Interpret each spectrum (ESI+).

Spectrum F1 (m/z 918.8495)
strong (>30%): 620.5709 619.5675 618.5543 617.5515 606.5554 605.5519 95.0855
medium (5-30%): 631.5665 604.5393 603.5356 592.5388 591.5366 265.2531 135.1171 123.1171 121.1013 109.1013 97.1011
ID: Level 3: TG 55:2 | C58H108O6 | [M+NH4]+. RT = 29.1 min.
Peaks:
  m/z 95.0855 C7H11+
  m/z 97.1011 C7H13+
  m/z 109.1013 C8H13+
  m/z 121.1013 C9H13+
  m/z 123.1171 C9H15+
  m/z 135.1171 C10H15+
  m/z 265.2531 C18H33O+
  m/z 591.5366 C38H71O4+
  m/z 603.5356 C39H71O4+
  m/z 605.5519 C39H73O4+
  m/z 617.5515 C40H73O4+
  m/z 619.5675 C40H75O4+
  m/z 631.5665 C41H75O4+

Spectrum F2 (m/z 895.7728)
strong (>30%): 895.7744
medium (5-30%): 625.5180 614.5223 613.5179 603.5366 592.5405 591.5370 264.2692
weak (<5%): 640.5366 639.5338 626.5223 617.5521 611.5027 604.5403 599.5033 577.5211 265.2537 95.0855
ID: C56H104NaO6+; most likely C56H104O6 as [M+Na]+. No structure assigned. Class: Glycerolipids. RT = 28.4 min.
Peaks:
  m/z 95.0855 C7H11+
  m/z 265.2537 C18H33O+
  m/z 577.5211 C37H69O4+
  m/z 591.5370 C38H71O4+
  m/z 603.5366 C39H71O4+
  m/z 611.5027 C38H68NaO4+
  m/z 617.5521 C40H73O4+
  m/z 625.5180 C39H70NaO4+
  m/z 639.5338 C40H72NaO4+
  m/z 895.7744 precursor

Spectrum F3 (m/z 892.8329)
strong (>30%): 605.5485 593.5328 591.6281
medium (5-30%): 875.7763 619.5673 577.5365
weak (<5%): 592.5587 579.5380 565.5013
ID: [M+NH4]+ of TG 53:1, C56H106O6 (rule-based lipid annotation). Only the total of carbons and double bonds is known. RT = 29.0 min.
Peaks:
  m/z 605.5485 C39H73O4+
  m/z 619.5673 C40H75O4+

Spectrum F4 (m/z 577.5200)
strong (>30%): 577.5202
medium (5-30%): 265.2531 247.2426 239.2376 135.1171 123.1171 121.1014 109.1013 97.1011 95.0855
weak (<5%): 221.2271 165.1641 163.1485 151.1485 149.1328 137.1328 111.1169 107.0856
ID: Composition C37H69O4+; not identified further. Class: Glycerolipids. RT = 28.8 min.
Peaks:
  m/z 95.0855 C7H11+
  m/z 97.1011 C7H13+
  m/z 107.0856 C8H11+
  m/z 109.1013 C8H13+
  m/z 111.1169 C8H15+
  m/z 121.1014 C9H13+
  m/z 123.1171 C9H15+
  m/z 135.1171 C10H15+
  m/z 137.1328 C10H17+
  m/z 149.1328 C11H17+
  m/z 151.1485 C11H19+
  m/z 163.1485 C12H19+
  m/z 165.1641 C12H21+
  m/z 221.2271 C16H29+
  m/z 239.2376 C16H31O+
  m/z 247.2426 C18H31+
  m/z 265.2531 C18H33O+
  m/z 577.5202 precursor

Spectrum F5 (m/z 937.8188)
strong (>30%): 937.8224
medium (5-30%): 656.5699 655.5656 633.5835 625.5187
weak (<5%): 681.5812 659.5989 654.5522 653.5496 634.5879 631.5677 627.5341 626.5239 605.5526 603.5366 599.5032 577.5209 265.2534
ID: C59H110NaO6+; most likely C59H110O6 as [M+Na]+. No structure assigned. Class: Glycerolipids. RT = 29.5 min.
Peaks:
  m/z 265.2534 C18H33O+
  m/z 577.5209 C37H69O4+
  m/z 603.5366 C39H71O4+
  m/z 605.5526 C39H73O4+
  m/z 625.5187 C39H70NaO4+
  m/z 631.5677 C41H75O4+
  m/z 633.5835 C41H77O4+
  m/z 653.5496 C41H74NaO4+
  m/z 681.5812 C43H78NaO4+
  m/z 937.8224 precursor

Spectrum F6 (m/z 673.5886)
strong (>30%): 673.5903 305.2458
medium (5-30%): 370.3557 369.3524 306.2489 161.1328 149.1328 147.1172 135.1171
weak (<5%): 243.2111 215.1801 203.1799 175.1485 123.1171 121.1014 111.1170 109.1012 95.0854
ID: C45H78NaO2+; most likely C45H78O2 as [M+Na]+. No structure assigned. Class: Steroids and steroid derivatives. RT = 29.4 min.
Peaks:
  m/z 109.1012 C8H13+
  m/z 135.1171 C10H15+
  m/z 147.1172 C11H15+
  m/z 149.1328 C11H17+
  m/z 161.1328 C12H17+
  m/z 175.1485 C13H19+
  m/z 305.2458 C18H34NaO2+
  m/z 369.3524 C27H45+
  m/z 673.5903 precursor

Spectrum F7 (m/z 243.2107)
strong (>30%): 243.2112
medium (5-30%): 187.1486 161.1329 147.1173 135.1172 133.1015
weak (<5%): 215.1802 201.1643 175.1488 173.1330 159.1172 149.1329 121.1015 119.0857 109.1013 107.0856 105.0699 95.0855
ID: Composition C18H27+; not identified further. RT = 28.6 min.
Peaks:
  m/z 95.0855 C7H11+ (loss of C11H16)
  m/z 105.0699 C8H9+ (loss of C10H18)
  m/z 107.0856 C8H11+ (loss of C10H16)
  m/z 109.1013 C8H13+ (loss of C10H14)
  m/z 119.0857 C9H11+ (loss of C9H16)
  m/z 121.1015 C9H13+ (loss of C9H14)
  m/z 133.1015 C10H13+ (loss of C8H14)
  m/z 135.1172 C10H15+ (loss of C8H12)
  m/z 147.1173 C11H15+ (loss of C7H12)
  m/z 149.1329 C11H17+ (loss of C7H10)
  m/z 159.1172 C12H15+ (loss of C6H12)
  m/z 161.1329 C12H17+ (loss of C6H10)
  m/z 173.1330 C13H17+ (loss of C5H10)
  m/z 175.1488 C13H19+ (loss of C5H8)
  m/z 187.1486 C14H19+ (loss of C4H8)
  m/z 201.1643 C15H21+ (loss of C3H6)
  m/z 215.1802 C16H23+ (loss of C2H4)
  m/z 243.2112 precursor

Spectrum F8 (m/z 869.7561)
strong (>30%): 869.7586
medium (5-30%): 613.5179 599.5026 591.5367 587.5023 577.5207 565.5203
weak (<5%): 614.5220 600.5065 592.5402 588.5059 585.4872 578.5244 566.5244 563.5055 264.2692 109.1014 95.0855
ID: C54H102NaO6+; most likely C54H102O6 as [M+Na]+. No structure assigned. Class: Glycerolipids. RT = 28.5 min.
Peaks:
  m/z 95.0855 C7H11+
  m/z 109.1014 C8H13+
  m/z 563.5055 C36H67O4+
  m/z 565.5203 C36H69O4+
  m/z 577.5207 C37H69O4+
  m/z 585.4872 C36H66NaO4+
  m/z 591.5367 C38H71O4+
  m/z 599.5026 C37H68NaO4+
  m/z 613.5179 C38H70NaO4+
  m/z 869.7586 precursor

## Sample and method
Acquired on: LTQ Velos ETD
Study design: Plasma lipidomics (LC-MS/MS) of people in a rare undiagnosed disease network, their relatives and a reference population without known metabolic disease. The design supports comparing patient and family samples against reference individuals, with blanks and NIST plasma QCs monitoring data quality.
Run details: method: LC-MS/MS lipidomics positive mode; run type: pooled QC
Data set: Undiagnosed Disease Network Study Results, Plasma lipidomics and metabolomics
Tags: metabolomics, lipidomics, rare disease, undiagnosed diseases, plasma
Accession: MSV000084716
